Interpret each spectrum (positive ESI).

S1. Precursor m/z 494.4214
{"msms": [[165.0912, 100, "C10H13O2+"], [427.3578, 32, "C29H47O2+ loss of CH9NO2"], [89.0598, 30], [133.0864, 18], [69.0702, 17, "C5H9+"], [166.0946, 14], [205.1230, 13, "C13H17O2+"], [91.8927, 11], [91.8902, 11], [97.1014, 10, "C7H13+"], [83.0858, 9, "C6H11+"], [426.2952, 9], [163.1119, 9, "C11H15O+"], [57.0704, 8, "C4H9+"], [97.0650, 8, "C6H9O+"], [283.1763, 8], [95.0858, 7, "C7H11+"], [372.9272, 7], [427.3016, 6], [423.8215, 6], [75.0367, 6], [70.9356, 5]]}
What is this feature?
Likely formula C30H52O4 ([M+NH4]+, ion C30H56NO4+). Likely class: Prenol lipids. Elutes at 6.8 min.

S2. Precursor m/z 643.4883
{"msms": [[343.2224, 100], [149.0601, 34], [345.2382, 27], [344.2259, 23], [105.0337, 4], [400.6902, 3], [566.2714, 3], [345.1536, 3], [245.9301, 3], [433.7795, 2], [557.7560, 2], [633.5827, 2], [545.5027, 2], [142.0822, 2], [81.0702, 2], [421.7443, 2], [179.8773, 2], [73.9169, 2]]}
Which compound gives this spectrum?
Unknown. Elutes at 6.3 min.

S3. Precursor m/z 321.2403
{"msms": [[321.2410, 100, "precursor"], [179.1433, 17, "C12H19O+"], [151.1120, 8, "C10H15O+"], [123.0806, 6, "C8H11O+"], [83.0858, 4, "C6H11+"], [71.0859, 3, "C5H11+"], [91.8918, 3], [109.1016, 3, "C8H13+"], [265.1798, 3], [69.0702, 3, "C5H9+"], [277.0710, 2], [95.0857, 2, "C7H11+"], [113.0441, 2], [131.1663, 2], [111.0807, 2, "C7H11O+"], [73.8811, 2], [67.0545, 2, "C5H7+"], [79.9127, 2]]}
What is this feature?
Likely formula C18H34O3 ([M+Na]+, ion C18H34NaO3+). Likely class: Fatty Acyls. This ion alone may not settle the call. Elutes at 6.2 min.

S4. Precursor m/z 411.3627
{"msms": [[149.0963, 100, "C10H13O+"], [345.2377, 25], [343.2222, 10], [81.0701, 10, "C6H9+"], [150.0998, 10], [95.0856, 9, "C7H11+"], [109.1015, 7, "C8H13+"], [69.0703, 5, "C5H9+"], [123.1172, 5, "C9H15+"], [97.1010, 4], [378.6922, 4], [80.0777, 4], [197.9076, 3], [108.0138, 3], [149.1324, 3], [61.8875, 3], [55.0105, 3], [55.9227, 3]]}
What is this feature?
The ion is C29H47O+. Elutes at 7.0 min.

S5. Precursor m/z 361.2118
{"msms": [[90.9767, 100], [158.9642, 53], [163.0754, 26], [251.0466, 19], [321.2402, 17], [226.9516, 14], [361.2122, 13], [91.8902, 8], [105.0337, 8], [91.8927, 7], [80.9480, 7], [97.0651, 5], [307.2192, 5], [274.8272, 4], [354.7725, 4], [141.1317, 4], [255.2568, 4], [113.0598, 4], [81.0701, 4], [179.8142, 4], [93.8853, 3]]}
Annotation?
No annotation. Elutes at 6.4 min.

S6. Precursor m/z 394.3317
{"msms": [[86.0965, 100, "C5H12N+"], [132.1022, 78, "C6H14NO2+"], [195.1232, 41], [89.0598, 41], [133.0863, 22], [394.3299, 10, "precursor"], [81.0702, 7, "C6H9+"], [71.0859, 6, "C5H11+"], [69.0703, 5, "C5H9+"], [95.0858, 5, "C7H11+"], [121.1017, 5, "C9H13+"], [348.3279, 4], [87.1000, 4], [91.8921, 4], [335.1668, 4], [109.1016, 4], [133.1057, 3], [151.0967, 3], [107.0859, 3], [67.0546, 3], [91.8896, 3], [132.9417, 3]]}
Annotation?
Likely formula C24H43NO3 ([M+H]+, ion C24H44NO3+). Likely class: Carboxylic acids and derivatives. Elutes at 6.7 min.

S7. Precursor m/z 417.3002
{"msms": [[165.0912, 100, "C10H13O2+"], [86.0966, 28], [149.0964, 20, "C10H13O+"], [132.1022, 19], [399.2893, 17, "C26H39O3+ loss of H2O"], [205.1229, 16, "C13H17O2+"], [81.0700, 15, "C6H9+"], [87.0999, 12], [417.2997, 11, "precursor"], [177.0914, 10, "C11H13O2+"], [95.0856, 10, "C7H11+"], [191.1071, 10, "C12H15O2+"], [133.1058, 10], [69.0703, 9, "C5H9+"], [109.1015, 9, "C8H13+"], [93.0700, 8, "C7H9+"], [199.1124, 7, "C14H15O+"], [398.3530, 7], [166.0946, 7], [203.1075, 6, "C13H15O2+"], [89.0600, 6], [97.1012, 6, "C7H13+"]]}
Identity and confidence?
Formula only (level 4): ion C26H41O4+; adduct uncertain. Elutes at 6.0 min.

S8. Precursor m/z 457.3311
{"msms": [[165.0912, 100, "C10H13O2+"], [205.1228, 26, "C13H17O2+"], [203.1069, 15, "C13H15O2+"], [95.0855, 14, "C7H11+"], [166.0945, 12], [81.0701, 11, "C6H9+"], [177.0913, 9, "C11H13O2+"], [91.8914, 8], [123.1171, 8, "C9H15+"], [191.1069, 8, "C12H15O2+"], [69.0702, 8, "C5H9+"], [83.0857, 7, "C6H11+"], [109.1013, 6, "C8H13+"], [137.0964, 6, "C9H13O+"], [149.0964, 6, "C10H13O+"], [111.1167, 6, "C8H15+"], [97.1010, 5, "C7H13+"], [133.1016, 5, "C10H13+"], [119.0858, 5, "C9H11+"], [121.1016, 5, "C9H13+"], [93.0702, 4, "C7H9+"], [149.1333, 4]]}
Best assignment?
The ion is C29H45O4+. Likely class: Prenol lipids. Elutes at 6.5 min.

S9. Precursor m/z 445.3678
{"msms": [[165.0912, 100, "C10H13O2+"], [69.0702, 18, "C5H9+"], [205.1225, 17, "C13H17O2+"], [83.0857, 15, "C6H11+"], [166.0947, 12], [149.0963, 11, "C10H13O+"], [95.0856, 10, "C7H11+"], [97.1014, 9, "C7H13+"], [57.0704, 9, "C4H9+"], [177.0910, 9, "C11H13O2+"], [427.3577, 9], [191.1070, 8, "C12H15O2+"], [81.0701, 6, "C6H9+"], [231.1378, 6], [203.1073, 5], [71.0859, 5, "C5H11+"], [219.1380, 5, "C14H19O2+"], [175.1123, 5, "C12H15O+"], [55.0547, 5, "C4H7+"], [137.0963, 4, "C9H13O+"], [109.1014, 4, "C8H13+"], [111.1170, 4]]}
Annotation?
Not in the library, but it fragments like alpha-Tocopherol (Cc1c(C)c2c(c(C)c1O)CCC(C)(CCCC(C)CCCC(C)CCCC(C)C)O2) offset by +13.9793 = +O -H2. Ion C29H49O3+, neutral C29H48O3. The scaffold is a hypothesis. Elutes at 7.1 min.

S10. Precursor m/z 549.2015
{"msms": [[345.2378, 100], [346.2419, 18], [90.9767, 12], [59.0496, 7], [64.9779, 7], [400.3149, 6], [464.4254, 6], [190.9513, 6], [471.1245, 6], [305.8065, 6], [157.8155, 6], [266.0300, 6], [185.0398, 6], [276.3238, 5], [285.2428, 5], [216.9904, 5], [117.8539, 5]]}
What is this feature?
No confident match or formula. Elutes at 6.5 min.

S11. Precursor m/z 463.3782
{"msms": [[165.0912, 100, "C10H13O2+"], [205.1227, 23, "C13H17O2+"], [166.0946, 11], [149.0964, 10, "C10H13O+"], [81.0701, 4, "C6H9+"], [95.0857, 3], [206.1261, 3], [109.1014, 3], [299.0619, 3], [69.0703, 2], [179.1067, 2]]}
Annotation?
The ion is C29H51O4+. Likely class: Prenol lipids. Elutes at 6.4 min.

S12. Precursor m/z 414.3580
{"msms": [[132.1023, 100, "C6H14NO2+"], [86.0966, 94, "C5H12N+"], [119.0858, 30], [346.2415, 13], [345.2378, 10], [396.3481, 8, "C24H46NO3+ loss of H2O"], [350.3418, 5, "C23H44NO+ loss of CH2O2 + H2O"], [133.1057, 5], [87.1000, 4], [95.0856, 3, "C7H11+"], [69.0703, 3, "C5H9+"], [135.0808, 3], [81.0701, 3, "C6H9+"], [271.1544, 3], [83.0857, 3, "C6H11+"], [91.8924, 3], [121.0652, 3], [165.0914, 2], [121.1014, 2, "C9H13+"], [71.0859, 2, "C5H11+"], [107.0854, 2, "C8H11+"]]}
What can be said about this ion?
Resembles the [M+H]+ spectrum of 3-hydroxyhexadecanoyl leucine (CCCCCCCCCCCCCC(O)CC(=O)NC(CC(C)C)C(=O)O, m/z 386.3265); the precursor differs by +C2H4. So [M+H]+ of C24H47NO4. Likely change: C2H4 more (chain two carbons longer, or two methyls). The formula is firmer than the structure. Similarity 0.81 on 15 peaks. Elutes at 6.0 min.

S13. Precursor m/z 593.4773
{"msms": [[81.0701, 100, "C6H9+"], [95.0857, 85, "C7H11+"], [67.0546, 51, "C5H7+"], [109.1014, 48, "C8H13+"], [93.0699, 37, "C7H9+"], [121.1014, 35, "C9H13+"], [135.1171, 27, "C10H15+"], [131.0859, 26, "C10H11+"], [279.2322, 24, "C18H31O2+"], [147.1172, 23, "C11H15+"], [83.0856, 22, "C6H11+"], [133.1015, 21, "C10H13+"], [85.1013, 21, "C6H13+"], [137.1329, 20, "C10H17+"], [107.0856, 20, "C8H11+"], [123.1171, 20, "C9H15+"], [55.0548, 18, "C4H7+"], [119.0859, 18, "C9H11+"], [69.0703, 17, "C5H9+"], [161.1324, 15, "C12H17+"], [57.0703, 15, "C4H9+"], [71.0858, 14, "C5H11+"]]}
Which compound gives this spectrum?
The ion is C36H65O6+. Elutes at 7.1 min.

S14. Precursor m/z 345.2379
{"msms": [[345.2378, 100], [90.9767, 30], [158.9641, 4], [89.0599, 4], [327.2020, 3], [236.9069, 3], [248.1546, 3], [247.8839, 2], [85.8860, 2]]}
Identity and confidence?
No annotation. Elutes at 6.6 min.

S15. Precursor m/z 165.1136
{"msms": [[124.0872, 100, "C6H10N3+ loss of C2H3N"], [125.0825, 92, "C5H9N4+ loss of C3H4"], [165.1137, 19, "precursor"], [148.0872, 17, "C8H10N3+ loss of NH3"], [122.0715, 15, "C6H8N3+ loss of C2H5N"], [149.0824, 12, "C7H9N4+ loss of CH4"], [107.0605, 10, "C6H7N2+ loss of C2H6N2"], [83.0605, 10, "C4H7N2+ loss of C4H6N2"], [67.0294, 5, "C3H3N2+ loss of C5H10N2"], [123.0919, 4, "C7H11N2+ loss of CH2N2"], [81.0449, 4], [83.0242, 3], [123.0668, 3], [56.0500, 3], [138.1029, 3], [123.0794, 3], [97.0761, 3], [109.0763, 3], [111.0919, 2], [123.0748, 2]]}
Which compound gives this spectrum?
The ion is C8H13N4+. Elutes at 8.2 min.

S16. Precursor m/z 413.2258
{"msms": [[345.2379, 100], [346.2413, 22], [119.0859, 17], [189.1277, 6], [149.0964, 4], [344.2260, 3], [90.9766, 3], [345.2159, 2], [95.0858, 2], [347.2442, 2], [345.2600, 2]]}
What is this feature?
Not annotated. Elutes at 6.7 min.

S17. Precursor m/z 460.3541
{"msms": [[165.0915, 100, "C10H13O2+"], [219.1382, 81, "C14H19O2+"], [119.0858, 76, "C9H11+"], [191.1072, 26, "C12H15O2+"], [69.0703, 26, "C5H9+"], [95.0856, 24, "C7H11+"], [205.1223, 23, "C13H17O2+"], [135.0809, 22, "C9H11O+"], [164.0838, 20, "C10H12O2+•"], [149.0965, 20, "C10H13O+"], [81.0701, 17, "C6H9+"], [83.0857, 15, "C6H11+"], [166.0942, 15], [443.3509, 13, "C27H45N3O2+•"], [177.0913, 13, "C11H13O2+"], [203.1073, 12, "C13H15O2+"], [89.0598, 11], [109.1014, 10, "C8H13+"], [97.1013, 10, "C7H13+"], [231.1388, 9, "C15H19O2+"], [414.3471, 9], [107.0855, 9, "C8H11+"]]}
What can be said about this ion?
Formula only (level 4): C27H45N3O3, [M+H]+. Elutes at 7.1 min.

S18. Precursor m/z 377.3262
{"msms": [[89.0598, 100], [57.0704, 78, "C4H9+"], [71.0859, 56, "C5H11+"], [343.2220, 55], [133.0862, 49], [80.9481, 49], [195.1235, 48, "C8H19O5+"], [85.1014, 44, "C6H13+"], [72.0811, 19], [355.2155, 17], [337.2051, 14], [177.1127, 13], [118.0865, 12], [91.8909, 10], [151.0970, 9, "C6H15O4+"], [129.0185, 7], [81.0701, 6, "C6H9+"], [55.0548, 6, "C4H7+"], [196.1271, 5], [135.1168, 5, "C10H15+"], [176.8577, 5], [123.1172, 5, "C9H15+"]]}
Annotation?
Likely formula C21H44O5 ([M+H]+, ion C21H45O5+). Likely class: Organooxygen compounds. Elutes at 6.2 min.
Possible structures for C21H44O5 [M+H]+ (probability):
- 2-[2-[2-(2-tridecoxyethoxy)ethoxy]ethoxy]ethanol, CCCCCCCCCCCCCOCCOCCOCCOCCO (0.50)
- 2-[2-[2-[2-(11-methyldodecoxy)ethoxy]ethoxy]ethoxy]ethanol, CC(C)CCCCCCCCCCOCCOCCOCCOCCO (0.03)
- none of these (0.47)

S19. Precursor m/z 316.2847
{"msms": [[299.2584, 100, "C18H35O3+ loss of NH3"], [81.0701, 55, "C6H9+"], [141.1278, 51, "C9H17O+"], [97.1013, 51, "C7H13+"], [57.0704, 50, "C4H9+"], [71.0859, 50, "C5H11+"], [83.0857, 46, "C6H11+"], [263.2373, 35, "C18H31O+ loss of 2 H2O + NH3"], [69.0703, 34, "C5H9+"], [123.1171, 33, "C9H15+"], [95.0856, 31, "C7H11+"], [245.2267, 30, "C18H29+ loss of H9NO3"], [111.1171, 28, "C8H15+"], [109.1014, 26, "C8H13+"], [300.2618, 22], [67.0546, 20, "C5H7+"], [281.2479, 18, "C18H33O2+ loss of H2O + NH3"], [107.0857, 16, "C8H11+"], [133.1015, 15, "C10H13+"], [253.2529, 12, "C17H33O+ loss of CH5NO2"], [121.1015, 12, "C9H13+"], [161.1327, 11, "C12H17+"]]}
Best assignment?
The ion is C18H38NO3+. Likely class: Fatty Acyls. Elutes at 6.1 min.

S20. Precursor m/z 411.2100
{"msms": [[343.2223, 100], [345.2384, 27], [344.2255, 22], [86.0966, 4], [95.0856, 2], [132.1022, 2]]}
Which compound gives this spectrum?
No confident match or formula. Elutes at 6.2 min.

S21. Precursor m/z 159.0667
{"msms": [[121.0637, 100], [120.0559, 44, "C6H6N3+ loss of C2HN"], [80.0371, 34, "C4H4N2+•"], [79.0293, 29, "C4H3N2+ loss of C4H4N2"], [122.0714, 23], [81.0449, 18, "C4H5N2+ loss of C4H2N2"], [93.0448, 17, "C5H5N2+ loss of C3H2N2"], [82.0527, 15], [123.0793, 15], [54.0344, 11, "C3H4N+"], [134.0715, 11], [68.0499, 10], [136.0873, 7], [139.0744, 6], [138.0665, 6], [140.0822, 5], [95.0604, 5], [67.0295, 4], [122.0671, 3], [135.0667, 3], [119.0605, 3], [96.0445, 3]]}
What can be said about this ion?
Level 4: C8H7N4+. Elutes at 8.0 min.

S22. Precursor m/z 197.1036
{"msms": [[110.0715, 100, "C5H8N3+ loss of C3H5NO2"], [151.0979, 93, "C7H11N4+ loss of CH2O2"], [155.0929, 54, "C6H11N4O+ loss of C2H2O"], [113.0823, 42, "C4H9N4+ loss of C4H4O2"], [137.0826, 42, "C6H9N4+ loss of C2H4O2"], [179.0928, 41, "C8H11N4O+ loss of H2O"], [112.0870, 36, "C5H10N3+ loss of C3H3NO2"], [83.0606, 26, "C4H7N2+"], [138.1028, 25, "C7H12N3+ loss of CHNO2"], [59.0609, 22, "C2H7N2+"], [97.0761, 21, "C5H9N2+"], [111.0919, 20, "C6H11N2+ loss of C2H2N2O2"], [85.0762, 20, "C4H9N2+"], [69.0451, 19, "C3H5N2+"], [152.1187, 19], [70.0655, 18, "C4H8N+"], [179.1298, 18], [138.0664, 17, "C6H8N3O+ loss of C2H5NO"], [87.0554, 16, "C3H7N2O+"], [56.0500, 15, "C3H6N+"], [155.0679, 14], [114.1027, 14, "C5H12N3+ loss of C3HNO2"]]}
Best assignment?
Likely formula C8H12N4O2 ([M+H]+, ion C8H13N4O2+). Elutes at 8.0 min.
Possible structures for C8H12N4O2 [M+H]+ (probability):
- 2-acetamido-3-(1H-imidazol-5-yl)propanamide, CC(=O)NC(Cc1cnc[nH]1)C(N)=O (0.09)
- N-acetyl-2-amino-3-(1H-imidazol-5-yl)propanamide, CC(=O)NC(=O)C(N)Cc1cnc[nH]1 (0.06)
- CC(=N)NC(Cc1cnc[nH]1)C(=O)O (in silico) (0.03)
- none of these (0.82)

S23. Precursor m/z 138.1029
{"msms": [[98.0714, 100, "C4H8N3+ loss of C3H4"], [138.1030, 66, "precursor"], [122.0716, 63, "C6H8N3+ loss of CH4"], [96.0557, 51, "C4H6N3+ loss of C3H6"], [56.0500, 42, "C3H6N+ loss of C4H6N2"], [97.0762, 25, "C5H9N2+ loss of C2H3N"], [81.0450, 24, "C4H5N2+ loss of C3H7N"], [55.0296, 15, "C2H3N2+ loss of C5H9N"], [95.0605, 14, "C5H7N2+ loss of C2H5N"], [121.0763, 13, "C7H9N2+ loss of NH3"], [69.0451, 10, "C3H5N2+ loss of C4H7N"], [97.0636, 9], [57.0453, 9, "C2H5N2+ loss of C5H7N"], [110.0715, 8, "C5H8N3+ loss of C2H4"], [83.0606, 8, "C4H7N2+ loss of C3H5N"], [59.0609, 7, "C2H7N2+ loss of C5H5N"], [71.0607, 7, "C3H7N2+ loss of C4H5N"], [116.9721, 7], [97.0398, 6], [54.0344, 6, "C3H4N+ loss of C4H8N2"], [80.0497, 6, "C5H6N+ loss of C2H6N2"], [79.0293, 5, "C4H3N2+ loss of C3H9N"]]}
What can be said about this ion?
The ion is C7H12N3+. Elutes at 7.9 min.

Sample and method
Organism: Homo sapiens
Instrument: Q Exactive
Study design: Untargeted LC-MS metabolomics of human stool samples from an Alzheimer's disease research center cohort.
Sample metadata: material: stool
Title: U19 Stanford ADRC Samples
